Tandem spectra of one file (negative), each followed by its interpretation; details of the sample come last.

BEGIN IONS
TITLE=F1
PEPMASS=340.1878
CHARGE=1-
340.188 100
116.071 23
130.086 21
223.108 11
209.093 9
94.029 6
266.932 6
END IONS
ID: The ion is C16H26N3O5-. Observed at 1.2 min. Collision energy 57.
Fragment ions: 94.029 C5H4NO- | 116.071 C5H10NO2- | 130.086 C6H12NO2- | 209.093 C10H13N2O3- | 223.108 C11H15N2O3- | 340.188 C16H26N3O5- (precursor)

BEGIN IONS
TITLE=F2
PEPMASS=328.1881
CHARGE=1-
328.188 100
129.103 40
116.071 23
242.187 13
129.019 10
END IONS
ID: C15H26N3O5-; most likely C15H27N3O5 as [M-H]-. No structure assigned. Observed at 1.2 min. Collision energy 57.
Fragment ions: 116.071 C5H10NO2- | 129.019 C5H5O4- | 129.103 C6H13N2O- | 328.188 C15H26N3O5- (precursor)

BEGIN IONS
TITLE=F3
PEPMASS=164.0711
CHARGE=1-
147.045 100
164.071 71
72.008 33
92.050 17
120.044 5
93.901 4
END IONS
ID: The ion is C9H10NO2-. Likely class: Carboxylic acids and derivatives. Observed at 1.2 min. Collision energy 57.
Fragment ions: 72.008 C2H2NO2- | 92.050 C6H6N- | 120.044 C7H6NO- | 147.045 C9H7O2- | 164.071 C9H10NO2- (precursor)

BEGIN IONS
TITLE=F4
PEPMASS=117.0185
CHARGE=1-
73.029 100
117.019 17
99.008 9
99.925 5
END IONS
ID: C4H5O4-; most likely C4H6O4 as [M-H]-. No structure assigned. Observed at 1.2 min. Collision energy 57.
Structure candidates for C4H6O4 [M-H]-, most likely first: 0.36 Succinic acid, O=C(O)CCC(=O)O | 0.64 not listed
Fragment ions: 73.029 C3H5O2- | 99.008 C4H3O3- | 117.019 C4H5O4- (precursor)

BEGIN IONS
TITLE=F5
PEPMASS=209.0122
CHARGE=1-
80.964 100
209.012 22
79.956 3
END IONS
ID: C6H9O6S-; most likely C6H10O6S as [M-H]-. No structure assigned. Observed at 1.2 min. Collision energy 57.
Fragment ions: 80.964 HO3S- | 209.012 C6H9O6S- (precursor)

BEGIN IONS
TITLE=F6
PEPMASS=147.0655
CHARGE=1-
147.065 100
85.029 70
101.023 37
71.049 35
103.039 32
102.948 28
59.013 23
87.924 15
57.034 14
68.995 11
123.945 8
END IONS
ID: Ion formula probably C6H11O4-. Observed at 1.2 min. Collision energy 57.
Fragment ions: 57.034 C3H5O- | 59.013 C2H3O2- | 71.049 C4H7O- | 85.029 C4H5O2- | 101.023 C4H5O3- | 103.039 C4H7O3- | 147.065 C6H11O4- (precursor)

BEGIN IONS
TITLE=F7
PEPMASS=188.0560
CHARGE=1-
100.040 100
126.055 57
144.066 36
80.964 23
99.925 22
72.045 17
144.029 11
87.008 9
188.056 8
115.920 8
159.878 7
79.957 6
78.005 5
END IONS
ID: C7H10NO5-; most likely C7H11NO5 as [M-H]-. No structure assigned. Observed at 1.2 min. Collision energy 57.
Structure candidates for C7H11NO5 [M-H]-, most likely first: 0.17 CC(=O)C(=O)NC(C(=O)O)C(C)O (in silico) | 0.83 not listed
Fragment ions: 72.045 C3H6NO- | 87.008 C3H3O3- | 100.040 C4H6NO2- | 126.055 C6H8NO2- | 144.029 C5H6NO4- | 144.066 C6H10NO3- | 188.056 C7H10NO5- (precursor)

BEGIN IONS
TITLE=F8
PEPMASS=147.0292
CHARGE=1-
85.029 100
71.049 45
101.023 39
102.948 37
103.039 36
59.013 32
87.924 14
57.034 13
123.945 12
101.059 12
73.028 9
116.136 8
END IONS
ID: The ion is C5H7O5-. Observed at 1.2 min. Collision energy 57.
Fragment ions: 57.034 C3H5O- | 59.013 C2H3O2- | 73.028 C3H5O2- | 85.029 C4H5O2- | 101.023 C4H5O3- | 103.039 C4H7O3-

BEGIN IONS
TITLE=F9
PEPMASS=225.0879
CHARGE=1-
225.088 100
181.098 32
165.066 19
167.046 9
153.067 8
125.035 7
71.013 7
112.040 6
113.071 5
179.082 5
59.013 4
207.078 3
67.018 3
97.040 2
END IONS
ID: The ion is C10H13N2O4-. Likely class: Carboxylic acids and derivatives. Observed at 1.2 min. Collision energy 57.
Fragment ions: 59.013 C2H3O2- | 67.018 C4H3O- | 71.013 C3H3O2- | 97.040 C4H5N2O- | 112.040 C5H6NO2- | 113.071 C5H9N2O- | 125.035 C5H5N2O2- | 153.067 C7H9N2O2- | 165.066 C8H9N2O2- | 167.046 C7H7N2O3- | 179.082 C9H11N2O2- | 181.098 C9H13N2O2- | 225.088 C10H13N2O4- (precursor)

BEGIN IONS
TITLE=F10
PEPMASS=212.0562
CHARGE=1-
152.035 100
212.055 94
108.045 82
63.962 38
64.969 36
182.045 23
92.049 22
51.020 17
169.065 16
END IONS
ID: The ion is C9H10NO5-. Observed at 1.2 min. Collision energy 57.
Fragment ions: 92.049 C6H6N- | 108.045 C6H6NO- | 152.035 C7H6NO3- | 182.045 C8H8NO4- | 212.055 C9H10NO5- (precursor)

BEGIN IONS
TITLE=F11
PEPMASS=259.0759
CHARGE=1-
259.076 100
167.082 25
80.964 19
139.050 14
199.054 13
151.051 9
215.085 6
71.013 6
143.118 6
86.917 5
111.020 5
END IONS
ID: The ion is C10H15N2O4S-. Likely class: Carboximidic acids and derivatives. Observed at 1.2 min. Collision energy 57.
Fragment ions: 71.013 C3H3O2- | 80.964 HO3S- | 111.020 C4H3N2O2- | 139.050 C6H7N2O2- | 143.118 C7H15N2O- | 151.051 C7H7N2O2- | 167.082 C8H11N2O2- | 199.054 C8H11N2O2S- | 215.085 C9H15N2O2S- | 259.076 C10H15N2O4S- (precursor)

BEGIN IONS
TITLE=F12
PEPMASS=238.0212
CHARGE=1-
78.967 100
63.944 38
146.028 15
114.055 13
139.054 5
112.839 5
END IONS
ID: C7H12NO4S2-; most likely C7H13NO4S2 as [M-H]-. No structure assigned. Likely class: Carboxylic acids and derivatives. Observed at 1.2 min. Collision energy 57.
Structure candidates for C7H13NO4S2 [M-H]-, most likely first: 0.08 CSSCC(NC(=O)C(C)O)C(=O)O (in silico) | 0.07 CSSCC(NC(C)C(=O)O)C(=O)O (in silico) | 0.85 not listed
Fragment ions: 78.967 CH3S2- | 114.055 C5H8NO2- | 146.028 C5H8NO2S-

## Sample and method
Mass spectrometer: Thermo Q Exactive HF hybrid Orbitrap
Dose: 20 µM
Medium: Brain Heart Infusion
Run type: medium control
Material: bacterial growth medium
Treatment: Enalaprilmaleate
Study: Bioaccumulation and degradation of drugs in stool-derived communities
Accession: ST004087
